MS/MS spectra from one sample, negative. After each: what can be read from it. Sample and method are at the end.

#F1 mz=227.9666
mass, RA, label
78.919, 100, Br-
227.967, 88, C8H7BrNO2- precursor
183.977, 8, C7H7BrN- loss of CO2
202.079, 6, 
Assignment: C8H7BrNO2-; most likely C8H8BrNO2 as [M-H]-. No structure assigned. (p = 0.99).

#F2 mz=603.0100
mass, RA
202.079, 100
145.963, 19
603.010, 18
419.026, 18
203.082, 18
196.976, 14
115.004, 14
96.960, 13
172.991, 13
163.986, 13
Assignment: No annotation.

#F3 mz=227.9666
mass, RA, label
78.919, 100, Br-
227.967, 97, C8H7BrNO2- precursor
202.079, 11, 
183.977, 7, C7H7BrN- loss of CO2
Assignment: C8H7BrNO2-; most likely C8H8BrNO2 as [M-H]-. No structure assigned. (p = 0.99).

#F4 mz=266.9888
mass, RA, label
266.989, 100, C12H8ClO3S- precursor
108.022, 4, C6H4O2-•
202.079, 4, 
79.957, 3, 
155.989, 2, C6H4O3S-•
Assignment: C12H8ClO3S-; most likely C12H9ClO3S as [M-H]-. No structure assigned. (p = 0.99).
Ranked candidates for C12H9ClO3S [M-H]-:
4-(4-chlorophenyl)sulfonylphenol, O=S(=O)(c1ccc(O)cc1)c1ccc(Cl)cc1 (16%)
2-(4-chlorophenyl)sulfonylphenol, O=S(=O)(c1ccc(Cl)cc1)c1ccccc1O (in silico) (4%)
none of these (80%)

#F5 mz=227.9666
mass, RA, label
78.919, 100, Br-
227.967, 94, C8H7BrNO2- precursor
202.079, 9, 
183.977, 6, C7H7BrN- loss of CO2
Assignment: C8H7BrNO2-; most likely C8H8BrNO2 as [M-H]-. No structure assigned. (p = 0.99).

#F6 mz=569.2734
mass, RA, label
569.274, 100, C25H46O12P- precursor
152.996, 46, C3H6O5P-
253.217, 42, C16H29O2-
78.959, 33, O3P-
202.079, 12, 
241.012, 12, C6H10O8P-
315.049, 8, C9H16O10P-
96.970, 8, H2O4P-
Assignment: Fragments are those of a lysophosphatidylinositol. Mass fits LPI 16:1, C25H47O12P, as [M-H]-.

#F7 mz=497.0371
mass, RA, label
497.037, 100, C24H17O8S2- precursor
171.984, 15, C6H4O4S-•
248.015, 13, C12H8O4S-•
251.002, 13, C11H7O5S-
404.003, 8, C18H12O7S2-•
108.022, 7, C6H4O2-•
79.957, 6, 
202.079, 5, 
155.989, 3, C6H4O3S-•
Assignment: Ion formula C24H17O8S2-; adduct and structure open. (p = 0.99).

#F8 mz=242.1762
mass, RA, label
242.176, 100, C13H24NO3- precursor
225.150, 21, C13H21O3- loss of NH3
181.160, 9, C12H21O- loss of CH3NO2
202.079, 3, 
224.166, 3, C13H22NO2- loss of H2O
195.906, 2, 
Assignment: C13H24NO3-; most likely C13H25NO3 as [M-H]-. No structure assigned. (p = 0.98).
Ranked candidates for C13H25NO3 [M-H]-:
13-amino-13-oxotridecanoic acid, NC(=O)CCCCCCCCCCCC(=O)O (in silico) (17%)
none of these (83%)

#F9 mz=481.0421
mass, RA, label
481.043, 100, C24H17O7S2- precursor
356.036, 8, C18H12O6S-•
123.009, 6, 
324.046, 5, C18H12O4S-•
202.079, 3, 
327.034, 3, C17H11O5S-
248.015, 2, C12H8O4S-•
296.052, 1, C17H12O3S-•
249.022, 1, C12H9O4S-
156.996, 1, C6H5O3S-
Assignment: C24H17O7S2-; most likely C24H18O7S2 as [M-H]-. No structure assigned. (p = 0.99).
Ranked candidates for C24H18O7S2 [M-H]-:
O=S(=O)(c1ccc(O)cc1)c1ccc(Oc2ccc(S(=O)(=O)c3ccc(O)cc3)cc2)cc1 (25%)
O=S(=O)(c1ccc(Oc2ccc(S(=O)(=O)c3cccc(O)c3)cc2)cc1)c1cccc(O)c1 (6%)
O=S(=O)(c1ccc(O)cc1)c1ccc(Oc2cc(S(=O)(=O)c3ccccc3)ccc2O)cc1 (in silico) (3%)
none of these (66%)

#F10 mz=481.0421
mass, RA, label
481.042, 100, C24H17O7S2- precursor
356.036, 9, C18H12O6S-•
123.009, 7, 
324.046, 5, C18H12O4S-•
202.079, 4, 
327.034, 4, C17H11O5S-
248.015, 3, C12H8O4S-•
296.051, 1, C17H12O3S-•
156.997, 1, C6H5O3S-
249.022, 1, C12H9O4S-
Assignment: C24H17O7S2-; most likely C24H18O7S2 as [M-H]-. No structure assigned. Likely class: Benzene and substituted derivatives. (p = 0.99).
Ranked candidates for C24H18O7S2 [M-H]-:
O=S(=O)(c1ccc(O)cc1)c1ccc(Oc2ccc(S(=O)(=O)c3ccc(O)cc3)cc2)cc1 (25%)
O=S(=O)(c1ccc(Oc2ccc(S(=O)(=O)c3cccc(O)c3)cc2)cc1)c1cccc(O)c1 (6%)
O=S(=O)(c1ccc(O)cc1)c1ccc(Oc2cc(S(=O)(=O)c3ccccc3)ccc2O)cc1 (in silico) (3%)
none of these (66%)

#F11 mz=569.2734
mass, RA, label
569.274, 100, C25H46O12P- precursor
253.217, 26, C16H29O2-
152.996, 21, C3H6O5P-
241.012, 8, C6H10O8P-
315.049, 5, C9H16O10P-
78.959, 4, O3P-
202.079, 3, 
Assignment: lysophosphatidylinositol; LPI 16:1; C25H47O12P; [M-H]-.

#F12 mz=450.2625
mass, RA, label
253.217, 100, C16H29O2-
450.262, 14, C21H41NO7P- precursor
78.959, 6, O3P-
202.079, 3, 
Assignment: lysophosphatidylethanolamine; LPE 16:1; C21H42NO7P; [M-H]-.

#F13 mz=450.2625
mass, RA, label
253.218, 100, C16H29O2-
450.263, 69, C21H41NO7P- precursor
50.030, 3, 
Assignment: Level 3: LPE 16:1 | C21H42NO7P | [M-H]-.

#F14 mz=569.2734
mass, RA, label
569.274, 100, C25H46O12P- precursor
253.218, 23, C16H29O2-
152.996, 12, C3H6O5P-
241.012, 10, C6H10O8P-
202.079, 5, 
315.049, 4, C9H16O10P-
78.959, 3, O3P-
Assignment: Lipid: LPI 16:1 (C25H47O12P, [M-H]-).

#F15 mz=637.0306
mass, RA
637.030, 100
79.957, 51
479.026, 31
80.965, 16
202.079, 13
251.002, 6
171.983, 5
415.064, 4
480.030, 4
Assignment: No confident match or formula.

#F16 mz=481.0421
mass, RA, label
481.042, 100, C24H17O7S2- precursor
324.046, 9, C18H12O4S-•
356.036, 7, C18H12O6S-•
123.009, 6, 
202.079, 4, 
327.034, 3, C17H11O5S-
248.015, 2, C12H8O4S-•
296.052, 1, C17H12O3S-•
156.996, 1, C6H5O3S-
249.023, 1, C12H9O4S-
Assignment: C24H17O7S2-; most likely C24H18O7S2 as [M-H]-. No structure assigned. (p = 0.99).
Ranked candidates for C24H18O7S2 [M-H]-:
O=S(=O)(c1ccc(O)cc1)c1ccc(Oc2ccc(S(=O)(=O)c3ccc(O)cc3)cc2)cc1 (25%)
O=S(=O)(c1ccc(Oc2ccc(S(=O)(=O)c3cccc(O)c3)cc2)cc1)c1cccc(O)c1 (6%)
O=S(=O)(c1ccc(O)cc1)c1ccc(Oc2cc(S(=O)(=O)c3ccccc3)ccc2O)cc1 (in silico) (3%)
none of these (66%)

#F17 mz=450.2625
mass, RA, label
253.217, 100, C16H29O2-
450.263, 68, C21H41NO7P- precursor
202.079, 4, 
50.030, 3, 
Assignment: lysophosphatidylethanolamine; LPE 16:1; C21H42NO7P; [M-H]-. The chain is known only by its carbons and double bonds.

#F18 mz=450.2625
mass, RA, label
253.217, 100, C16H29O2-
450.262, 51, C21H41NO7P- precursor
78.959, 19, O3P-
202.079, 16, 
196.038, 9, C5H11NO5P-
140.012, 7, C2H7NO4P-
Assignment: Lipid: LPE 16:1 (C21H42NO7P, [M-H]-). The chain is known only by its carbons and double bonds.

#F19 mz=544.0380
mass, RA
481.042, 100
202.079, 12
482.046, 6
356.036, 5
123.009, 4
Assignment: No annotation.

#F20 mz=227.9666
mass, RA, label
78.919, 100, Br-
227.967, 92, C8H7BrNO2- precursor
183.977, 7, C7H7BrN- loss of CO2
202.079, 6, 
Assignment: C8H7BrNO2-; most likely C8H8BrNO2 as [M-H]-. No structure assigned. (p = 0.99).

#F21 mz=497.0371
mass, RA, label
497.037, 100, C24H17O8S2- precursor
171.984, 16, C6H4O4S-•
251.002, 16, C11H7O5S-
404.003, 7, C18H12O7S2-•
202.079, 7, 
108.022, 6, C6H4O2-•
79.957, 5, 
248.015, 3, C12H8O4S-•
312.046, 2, C17H12O4S-•
Assignment: C24H17O8S2-; most likely C24H18O8S2 as [M-H]-. No structure assigned. (p = 0.99).
Ranked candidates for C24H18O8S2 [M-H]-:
O=S(=O)(O)c1ccc(Oc2ccc(S(=O)(=O)c3ccc(Oc4ccc(O)cc4)cc3)cc2)cc1 (in silico) (17%)
O=S(=O)(c1ccc(O)cc1)c1ccc(OOc2ccc(S(=O)(=O)c3ccc(O)cc3)cc2)cc1 (9%)
none of these (74%)

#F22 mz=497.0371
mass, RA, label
497.038, 100, C24H17O8S2- precursor
325.054, 20, C18H13O4S-
389.016, 20, C18H13O6S2-
340.041, 6, C18H12O5S-•
123.009, 4, 
372.031, 4, C18H12O7S-•
356.036, 1, 
Assignment: C24H17O8S2-; most likely C24H18O8S2 as [M-H]-. No structure assigned. (p = 0.99).
Ranked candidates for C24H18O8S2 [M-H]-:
O=S(=O)(c1ccc(-c2ccc(S(=O)(=O)c3cc(O)ccc3O)cc2)cc1)c1cc(O)ccc1O (30%)
O=S(=O)(c1ccc(-c2ccc(S(=O)(=O)c3ccc(O)c(O)c3)cc2)cc1)c1ccc(O)c(O)c1 (in silico) (9%)
none of these (61%)

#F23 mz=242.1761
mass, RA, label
116.072, 100, C5H10NO2-
242.176, 49, C13H24NO3- precursor
103.920, 17, 
202.079, 12, 
Assignment: C13H24NO3-; most likely C13H25NO3 as [M-H]-. No structure assigned. (p = 0.91).

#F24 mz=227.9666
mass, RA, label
78.919, 100, Br-
227.967, 16, C8H7BrNO2- precursor
202.079, 4, 
Assignment: C8H7BrNO2-; most likely C8H8BrNO2 as [M-H]-. No structure assigned. (p = 0.99).

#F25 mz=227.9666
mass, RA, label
78.919, 100, Br-
227.967, 87, C8H7BrNO2- precursor
183.977, 8, C7H7BrN- loss of CO2
202.079, 6, 
Assignment: C8H7BrNO2-; most likely C8H8BrNO2 as [M-H]-. No structure assigned. (p = 0.99).

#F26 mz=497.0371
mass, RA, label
497.038, 100, C24H17O8S2- precursor
389.016, 21, C18H13O6S2-
325.055, 21, C18H13O4S-
340.041, 9, C18H12O5S-•
123.009, 4, 
372.031, 3, C18H12O7S-•
Assignment: C24H17O8S2-; most likely C24H18O8S2 as [M-H]-. No structure assigned. (p = 0.99).
Ranked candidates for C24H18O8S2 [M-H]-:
O=S(=O)(c1ccc(-c2ccc(S(=O)(=O)c3cc(O)ccc3O)cc2)cc1)c1cc(O)ccc1O (30%)
O=S(=O)(c1ccc(-c2ccc(S(=O)(=O)c3ccc(O)c(O)c3)cc2)cc1)c1ccc(O)c(O)c1 (in silico) (9%)
none of these (61%)

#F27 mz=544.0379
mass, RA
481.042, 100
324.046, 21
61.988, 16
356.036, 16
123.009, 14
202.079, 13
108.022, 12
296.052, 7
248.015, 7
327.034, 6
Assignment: No annotation.

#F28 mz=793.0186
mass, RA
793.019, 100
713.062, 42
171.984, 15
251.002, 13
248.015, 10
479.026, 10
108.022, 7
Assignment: Unknown.

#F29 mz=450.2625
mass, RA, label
253.217, 100, C16H29O2-
450.263, 15, C21H41NO7P- precursor
202.079, 6, 
78.959, 5, O3P-
254.221, 3, 
Assignment: lysophosphatidylethanolamine; LPE 16:1; C21H42NO7P; [M-H]-.

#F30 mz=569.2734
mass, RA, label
569.273, 100, C25H46O12P- precursor
253.217, 44, C16H29O2-
78.959, 39, O3P-
152.996, 35, C3H6O5P-
241.012, 18, C6H10O8P-
96.969, 11, H2O4P-
Assignment: lysophosphatidylinositol; LPI 16:1; C25H47O12P; [M-H]-.
